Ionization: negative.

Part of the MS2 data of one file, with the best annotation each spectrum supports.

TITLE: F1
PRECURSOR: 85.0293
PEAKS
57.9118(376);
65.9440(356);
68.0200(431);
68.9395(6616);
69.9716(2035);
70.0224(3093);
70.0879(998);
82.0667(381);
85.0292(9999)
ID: No annotation.

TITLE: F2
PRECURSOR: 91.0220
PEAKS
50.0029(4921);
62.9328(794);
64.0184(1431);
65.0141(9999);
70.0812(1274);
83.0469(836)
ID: Unassigned.

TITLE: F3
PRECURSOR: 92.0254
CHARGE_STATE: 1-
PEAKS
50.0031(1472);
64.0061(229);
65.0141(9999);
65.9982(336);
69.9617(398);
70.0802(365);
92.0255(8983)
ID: Ion C4H2N3-, likely [M-H]- of C4H3N3; structure open.
Assigned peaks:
  50.0031: C3N- loss of CH2N2
  65.0141: C3HN2- loss of HCN
  92.0255: C4H2N3- precursor

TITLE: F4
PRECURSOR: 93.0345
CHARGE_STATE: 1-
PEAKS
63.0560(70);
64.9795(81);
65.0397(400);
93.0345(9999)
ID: Ion C6H5O-, likely [M-H]- of C6H6O; structure open.
Assigned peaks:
  65.0397: C5H5- loss of CO
  93.0345: C6H5O- precursor

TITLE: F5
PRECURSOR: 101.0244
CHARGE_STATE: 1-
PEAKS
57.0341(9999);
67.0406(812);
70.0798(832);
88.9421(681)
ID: Composition C4H5O3-; not identified further.
Assigned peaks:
  57.0341: C3H5O- loss of CO2

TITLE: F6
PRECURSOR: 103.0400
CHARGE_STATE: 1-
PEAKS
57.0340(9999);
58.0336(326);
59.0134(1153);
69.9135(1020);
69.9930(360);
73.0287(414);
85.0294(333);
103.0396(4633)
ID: Composition C4H7O3-; not identified further.
Assigned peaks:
  57.0340: C3H5O- loss of CH2O2
  59.0134: C2H3O2- loss of C2H4O
  73.0287: C3H5O2- loss of CH2O
  103.0396: C4H7O3- precursor

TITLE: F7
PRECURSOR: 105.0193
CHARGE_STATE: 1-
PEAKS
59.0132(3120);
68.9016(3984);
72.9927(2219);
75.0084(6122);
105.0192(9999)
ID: Composition C3H5O4-; not identified further.
Assigned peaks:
  59.0132: C2H3O2- loss of CH2O2
  72.9927: C2HO3- loss of CH4O
  75.0084: C2H3O3- loss of CH2O
  105.0192: C3H5O4- precursor

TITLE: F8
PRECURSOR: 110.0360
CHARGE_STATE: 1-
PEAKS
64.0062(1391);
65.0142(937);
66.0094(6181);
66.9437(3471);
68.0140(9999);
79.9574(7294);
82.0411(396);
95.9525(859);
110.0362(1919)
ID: Ion C4H4N3O-, likely [M-H]- of C4H5N3O; structure open.
Assigned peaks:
  64.0062: C3N2-•
  65.0142: C3HN2- loss of CH3NO
  68.0140: C3H2NO- loss of CH2N2
  110.0362: C4H4N3O- precursor

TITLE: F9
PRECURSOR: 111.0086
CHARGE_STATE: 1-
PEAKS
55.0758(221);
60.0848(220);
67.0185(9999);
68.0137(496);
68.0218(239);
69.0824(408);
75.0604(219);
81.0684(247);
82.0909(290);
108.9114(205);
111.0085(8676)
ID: Ion C5H3O3-, likely [M-H]- of C5H4O3; structure open.
Possible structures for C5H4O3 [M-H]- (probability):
  3-Furoic acid, O=C(O)c1ccoc1 (19%)
  2-Furoic acid, O=C(O)c1ccco1 (5%)
  not listed (76%)
Assigned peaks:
  67.0185: C4H3O- loss of CO2
  111.0085: C5H3O3- precursor

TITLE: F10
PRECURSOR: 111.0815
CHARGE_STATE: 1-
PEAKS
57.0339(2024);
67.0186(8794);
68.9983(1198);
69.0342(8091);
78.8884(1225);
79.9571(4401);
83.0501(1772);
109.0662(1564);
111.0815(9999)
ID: Ion C7H11O-, likely [M-H]- of C7H12O; structure open.
Possible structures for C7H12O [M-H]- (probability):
  hept-2-enal, CCCCC=CC=O (10%)
  not listed (90%)
Assigned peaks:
  57.0339: C3H5O- loss of C4H6
  67.0186: C4H3O- loss of C3H8
  69.0342: C4H5O- loss of C3H6
  83.0501: C5H7O- loss of C2H4
  111.0815: C7H11O- precursor

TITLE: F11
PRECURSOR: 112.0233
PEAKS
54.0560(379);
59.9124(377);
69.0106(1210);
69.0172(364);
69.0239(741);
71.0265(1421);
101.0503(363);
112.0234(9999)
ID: Unassigned.

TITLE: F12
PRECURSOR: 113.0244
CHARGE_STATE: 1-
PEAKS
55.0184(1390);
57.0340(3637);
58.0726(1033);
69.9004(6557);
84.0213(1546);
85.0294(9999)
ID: Ion C5H5O3-, likely [M-H]- of C5H6O3; structure open.
Possible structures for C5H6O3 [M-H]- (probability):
  CC1=C(O)C(=O)CO1 (44%)
  2-methyloxolane-3,4-dione, CC1OCC(=O)C1=O (3%)
  not listed (53%)
Assigned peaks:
  55.0184: C3H3O- loss of C2H2O2
  57.0340: C3H5O- loss of C2O2
  85.0294: C4H5O2- loss of CO
